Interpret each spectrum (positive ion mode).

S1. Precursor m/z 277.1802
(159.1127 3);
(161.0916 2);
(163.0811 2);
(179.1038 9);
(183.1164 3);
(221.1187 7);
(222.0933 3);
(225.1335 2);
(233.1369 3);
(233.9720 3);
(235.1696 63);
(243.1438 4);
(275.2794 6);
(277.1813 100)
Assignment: Composition C17H25O3+; not identified further. Confidence 0.99. Retention time: 331 s.
Peak formulas, by exact mass: 277.1813: precursor; 235.1696: C15H23O2+ (loss of C2H2O); 183.1164: C14H15+ (loss of C3H10O3)

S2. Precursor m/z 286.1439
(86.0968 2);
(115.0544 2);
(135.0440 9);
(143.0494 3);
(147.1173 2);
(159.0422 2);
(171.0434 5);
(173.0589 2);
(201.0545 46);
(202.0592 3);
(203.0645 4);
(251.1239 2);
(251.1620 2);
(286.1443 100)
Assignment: Composition C17H20NO3+; not identified further. Class: Benzodioxoles. Confidence 1.00. Retention time: 344 s.
Peak formulas, by exact mass: 286.1443: precursor; 201.0545: C12H9O3+ (loss of C5H11N); 173.0589: C11H9O2+ (loss of C6H11NO); 171.0434: C11H7O2+ (loss of C6H13NO); 147.1173: C11H15+ (loss of C6H5NO3); 143.0494: C10H7O+ (loss of C7H13NO2); 135.0440: C8H7O2+ (loss of C9H13NO); 115.0544: C9H7+ (loss of C8H13NO3); 86.0968: C5H12N+

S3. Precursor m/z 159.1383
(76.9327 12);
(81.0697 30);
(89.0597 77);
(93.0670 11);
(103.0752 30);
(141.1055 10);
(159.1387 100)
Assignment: C9H19O2+; most likely C9H18O2 as [M+H]+. No structure assigned. Class: Fatty Acyls. Confidence 0.95. Retention time: 355 s.
Chance of each structure for C9H18O2 [M+H]+: Perlargonic acid, CCCCCCCCC(=O)O (0.30); 7-methyloctanoic acid, CC(C)CCCCCC(=O)O (0.10); 4-Methyl-octanoic Acid, CCCCC(C)CCC(=O)O (0.05); 6-methyloctanoic acid, CCC(C)CCCCC(=O)O (0.05); other (0.50)
Peak formulas, by exact mass: 159.1387: precursor; 103.0752: C5H11O2+ (loss of C4H8); 81.0697: C6H9+ (loss of C3H10O2)

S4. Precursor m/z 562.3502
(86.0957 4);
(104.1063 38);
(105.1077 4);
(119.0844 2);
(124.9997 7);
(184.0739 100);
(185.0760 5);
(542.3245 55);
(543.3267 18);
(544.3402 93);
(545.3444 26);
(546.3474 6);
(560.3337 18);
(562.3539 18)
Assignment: Composition C26H54NNaO8P+; not identified further. This ion alone may not settle the call. Confidence 0.90. Retention time: 357 s.
Peak formulas, by exact mass: 562.3539: precursor; 544.3402: C26H52NNaO7P+ (loss of H2O); 104.1063: C5H14NO+; 86.0957: C5H12N+

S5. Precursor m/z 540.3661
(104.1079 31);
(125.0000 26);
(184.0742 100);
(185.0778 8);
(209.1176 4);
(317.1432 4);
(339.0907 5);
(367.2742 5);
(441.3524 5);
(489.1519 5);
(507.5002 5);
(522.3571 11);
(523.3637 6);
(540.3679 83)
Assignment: Composition C26H55NO8P+; not identified further. Class: Glycerophospholipids. Confidence 0.94. Retention time: 358 s.
Peak formulas, by exact mass: 540.3679: precursor; 522.3571: C26H53NO7P+ (loss of H2O); 209.1176: C12H17O3+; 184.0742: C5H15NO4P+; 125.0000: C2H6O4P+; 104.1079: C5H14NO+

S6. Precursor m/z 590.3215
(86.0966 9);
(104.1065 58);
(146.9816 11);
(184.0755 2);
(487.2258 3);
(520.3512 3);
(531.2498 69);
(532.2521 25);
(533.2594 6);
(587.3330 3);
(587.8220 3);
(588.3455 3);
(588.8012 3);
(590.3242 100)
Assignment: Lipid LPC 22:6 (C30H50NO7P, [M+Na]+); chains and positions are not fixed. Confidence 0.90. Retention time: 424 s.
Peak formulas, by exact mass: 590.3242: precursor; 531.2498: C27H41NaO7P+ (loss of C3H9N); 146.9816: C2H5NaO4P+; 104.1065: C5H14NO+; 86.0966: C5H12N+

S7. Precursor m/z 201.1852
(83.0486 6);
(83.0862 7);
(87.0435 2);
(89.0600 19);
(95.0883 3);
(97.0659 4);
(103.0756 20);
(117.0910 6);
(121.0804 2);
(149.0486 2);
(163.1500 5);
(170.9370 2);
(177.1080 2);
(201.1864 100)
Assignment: Composition C12H25O2+; not identified further. Confidence 1.00. Retention time: 472 s.
Peak formulas, by exact mass: 201.1864: precursor; 117.0910: C6H13O2+ (loss of C6H12); 103.0756: C5H11O2+ (loss of C7H14); 97.0659: C6H9O+ (loss of C6H16O); 87.0435: C4H7O2+ (loss of C8H18); 83.0862: C6H11+ (loss of C6H14O2); 83.0486: C5H7O+ (loss of C7H18O)

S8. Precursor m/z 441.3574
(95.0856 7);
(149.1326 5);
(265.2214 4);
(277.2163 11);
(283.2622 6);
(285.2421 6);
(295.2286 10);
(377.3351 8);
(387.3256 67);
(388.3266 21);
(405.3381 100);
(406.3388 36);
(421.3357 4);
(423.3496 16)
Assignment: C26H49O5+; most likely C26H48O5 as [M+H]+. No structure assigned. Class: Fatty Acyls. Confidence 0.95. Retention time: 497 s.
Peak formulas, by exact mass: 405.3381: C26H45O3+ (loss of 2 H2O); 387.3256: C26H43O2+ (loss of 3 H2O); 285.2421: C17H33O3+ (loss of C9H16O2); 283.2622: C18H35O2+ (loss of C8H14O3); 149.1326: C11H17+; 95.0856: C7H11+

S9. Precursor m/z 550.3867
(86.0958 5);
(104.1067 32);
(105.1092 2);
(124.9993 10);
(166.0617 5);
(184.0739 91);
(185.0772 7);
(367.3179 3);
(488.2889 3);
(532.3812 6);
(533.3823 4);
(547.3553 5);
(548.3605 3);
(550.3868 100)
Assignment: Lipid LPC 20:1 (C28H56NO7P, [M+H]+); chains and positions are not fixed. Confidence 0.98. Retention time: 502 s.
Peak formulas, by exact mass: 550.3868: precursor; 184.0739: C5H15NO4P+; 124.9993: C2H6O4P+; 104.1067: C5H14NO+; 86.0958: C5H12N+

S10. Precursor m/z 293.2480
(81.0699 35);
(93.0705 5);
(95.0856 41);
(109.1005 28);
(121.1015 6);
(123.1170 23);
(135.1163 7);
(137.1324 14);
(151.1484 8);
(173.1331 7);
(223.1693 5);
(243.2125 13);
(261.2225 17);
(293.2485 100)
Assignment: Composition C19H33O2+; not identified further. Class: Fatty Acyls. Confidence 1.00. Retention time: 524 s.
Peak formulas, by exact mass: 293.2485: precursor; 261.2225: C18H29O+ (loss of CH4O); 223.1693: C14H23O2+ (loss of C5H10); 151.1484: C11H19+ (loss of C8H14O2); 137.1324: C10H17+ (loss of C9H16O2); 135.1163: C10H15+ (loss of C9H18O2); 123.1170: C9H15+ (loss of C10H18O2); 121.1015: C9H13+ (loss of C10H20O2); 109.1005: C8H13+ (loss of C11H20O2); 95.0856: C7H11+ (loss of C12H22O2); 93.0705: C7H9+; 81.0699: C6H9+

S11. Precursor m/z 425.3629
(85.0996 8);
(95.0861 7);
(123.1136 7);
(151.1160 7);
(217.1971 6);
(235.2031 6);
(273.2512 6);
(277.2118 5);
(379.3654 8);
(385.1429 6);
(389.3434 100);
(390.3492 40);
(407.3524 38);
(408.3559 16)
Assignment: Composition C26H49O4+; not identified further. Confidence 0.97. Retention time: 545 s.
Peak formulas, by exact mass: 407.3524: C26H47O3+ (loss of H2O); 389.3434: C26H45O2+ (loss of 2 H2O); 95.0861: C7H11+

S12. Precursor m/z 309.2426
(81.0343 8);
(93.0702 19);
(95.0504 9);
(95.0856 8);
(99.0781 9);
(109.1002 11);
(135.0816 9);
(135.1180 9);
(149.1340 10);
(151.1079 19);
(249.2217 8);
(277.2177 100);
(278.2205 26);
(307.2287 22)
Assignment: Composition C19H33O3+; not identified further. Confidence 0.93. Retention time: 548 s.
Peak formulas, by exact mass: 277.2177: C18H29O2+ (loss of CH4O); 249.2217: C17H29O+ (loss of C2H4O2); 135.0816: C9H11O+ (loss of C10H22O2); 95.0856: C7H11+; 93.0702: C7H9+; 81.0343: C5H5O+

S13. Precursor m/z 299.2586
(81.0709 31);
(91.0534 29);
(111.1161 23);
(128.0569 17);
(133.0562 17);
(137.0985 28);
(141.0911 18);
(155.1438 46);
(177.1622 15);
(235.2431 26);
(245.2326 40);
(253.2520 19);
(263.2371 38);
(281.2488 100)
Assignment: Composition C18H35O3+; not identified further. Confidence 0.99. Retention time: 595 s.
Peak formulas, by exact mass: 281.2488: C18H33O2+ (loss of H2O); 263.2371: C18H31O+ (loss of 2 H2O); 253.2520: C17H33O+ (loss of CH2O2); 235.2431: C17H31+ (loss of CH2O2 + H2O); 155.1438: C10H19O+ (loss of C8H16O2); 141.0911: C8H13O2+ (loss of C10H22O); 111.1161: C8H15+ (loss of C10H20O3); 91.0534: C7H7+; 81.0709: C6H9+

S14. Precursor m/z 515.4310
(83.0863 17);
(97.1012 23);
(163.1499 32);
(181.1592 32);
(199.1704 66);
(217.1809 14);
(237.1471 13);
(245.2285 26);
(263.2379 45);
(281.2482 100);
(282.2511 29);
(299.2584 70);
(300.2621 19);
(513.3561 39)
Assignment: C30H59O6+; most likely C30H58O6 as [M+H]+. No structure assigned. Class: Fatty Acyls. Confidence 0.96. Retention time: 621 s.
Peak formulas, by exact mass: 299.2584: C18H35O3+; 281.2482: C18H33O2+; 263.2379: C18H31O+; 217.1809: C12H25O3+; 199.1704: C12H23O2+; 181.1592: C12H21O+; 97.1012: C7H13+; 83.0863: C6H11+

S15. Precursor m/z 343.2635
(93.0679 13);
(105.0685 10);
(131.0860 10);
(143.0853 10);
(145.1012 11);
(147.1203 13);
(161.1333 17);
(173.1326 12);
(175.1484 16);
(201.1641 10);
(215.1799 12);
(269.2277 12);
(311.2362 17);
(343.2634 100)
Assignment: Composition C23H35O2+; not identified further. Confidence 0.98. Retention time: 646 s.
Peak formulas, by exact mass: 343.2634: precursor; 311.2362: C22H31O+ (loss of CH4O); 269.2277: C20H29+ (loss of C3H6O2); 215.1799: C16H23+ (loss of C7H12O2); 201.1641: C15H21+ (loss of C8H14O2); 175.1484: C13H19+ (loss of C10H16O2); 173.1326: C13H17+ (loss of C10H18O2); 161.1333: C12H17+ (loss of C11H18O2); 145.1012: C11H13+ (loss of C12H22O2); 143.0853: C11H11+; 131.0860: C10H11+

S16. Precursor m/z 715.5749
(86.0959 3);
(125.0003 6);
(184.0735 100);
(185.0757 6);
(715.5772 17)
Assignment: Composition C40H80N2O6P+; not identified further. Confidence 1.00. Retention time: 717 s.
Peak formulas, by exact mass: 715.5772: precursor; 184.0735: C5H15NO4P+; 125.0003: C2H6O4P+

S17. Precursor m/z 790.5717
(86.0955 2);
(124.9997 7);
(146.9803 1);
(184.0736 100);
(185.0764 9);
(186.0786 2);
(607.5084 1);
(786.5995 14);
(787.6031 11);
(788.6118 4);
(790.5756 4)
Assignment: Composition C44H82NNaO7P+; not identified further. Class: Glycerophospholipids. This ion alone may not settle the call. Confidence 0.96. Retention time: 744 s.

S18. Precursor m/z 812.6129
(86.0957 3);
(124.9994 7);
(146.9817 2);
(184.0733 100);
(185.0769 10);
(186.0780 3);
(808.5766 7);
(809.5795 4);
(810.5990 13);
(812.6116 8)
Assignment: Lipid PC 38:3 (C46H86NO8P, [M+H]+); chains and positions are not fixed. Confidence 0.93. Retention time: 760 s.
Peak formulas, by exact mass: 812.6116: precursor; 184.0733: C5H15NO4P+; 124.9994: C2H6O4P+

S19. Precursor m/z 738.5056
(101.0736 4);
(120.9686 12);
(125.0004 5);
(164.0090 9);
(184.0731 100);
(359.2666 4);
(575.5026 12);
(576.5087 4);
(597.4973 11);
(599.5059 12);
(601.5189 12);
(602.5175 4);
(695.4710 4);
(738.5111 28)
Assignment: Composition C39H74NNaO8P+; not identified further. Class: Glycerophospholipids. This ion alone may not settle the call. Confidence 0.96. Retention time: 799 s.
Peak formulas, by exact mass: 738.5111: precursor; 601.5189: C37H70NaO4+ (loss of C2H4NO4P); 597.4973: C34H71NaO4P+ (loss of C5H3NO4); 164.0090: C2H8NNaO4P+; 120.9686: C2H2O4P+

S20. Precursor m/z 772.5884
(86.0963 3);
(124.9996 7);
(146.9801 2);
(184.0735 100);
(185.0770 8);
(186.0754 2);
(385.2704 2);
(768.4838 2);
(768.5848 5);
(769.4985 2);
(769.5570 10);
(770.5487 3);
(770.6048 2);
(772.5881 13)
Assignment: C43H83NO8P+; most likely C43H82NO8P as [M+H]+. No structure assigned. Class: Glycerophospholipids. Confidence 0.95. Retention time: 807 s.
Peak formulas, by exact mass: 772.5881: precursor; 184.0735: C5H15NO4P+; 124.9996: C2H6O4P+

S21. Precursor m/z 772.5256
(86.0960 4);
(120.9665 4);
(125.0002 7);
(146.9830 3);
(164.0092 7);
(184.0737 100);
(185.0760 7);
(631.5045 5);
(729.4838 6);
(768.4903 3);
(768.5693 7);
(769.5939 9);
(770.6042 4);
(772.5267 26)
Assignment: Composition C43H76NNaO7P+; not identified further. Class: Glycerophospholipids. This ion alone may not settle the call. Confidence 0.93. Retention time: 819 s.
Peak formulas, by exact mass: 772.5267: precursor; 729.4838: C41H71NaO7P+ (loss of C2H5N); 164.0092: C2H8NNaO4P+

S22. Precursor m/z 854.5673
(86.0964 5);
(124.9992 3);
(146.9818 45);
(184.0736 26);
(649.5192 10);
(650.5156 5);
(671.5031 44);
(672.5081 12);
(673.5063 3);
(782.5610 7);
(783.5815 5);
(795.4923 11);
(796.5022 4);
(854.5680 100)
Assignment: C48H82NNaO8P+; most likely C48H82NO8P as [M+Na]+. No structure assigned. Class: Glycerophospholipids. Confidence 0.93. Retention time: 876 s.
Peak formulas, by exact mass: 854.5680: precursor; 795.4923: C45H73NaO8P+ (loss of C3H9N); 650.5156: C42H68NO4+; 146.9818: C2H5NaO4P+; 86.0964: C5H12N+

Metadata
Organism: Homo sapiens
MS platform: maXis 4G
Preparation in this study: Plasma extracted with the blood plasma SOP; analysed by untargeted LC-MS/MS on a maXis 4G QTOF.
Material: blood plasma
Clinical group: healthy
Data set: Nobel twin study blood plasma
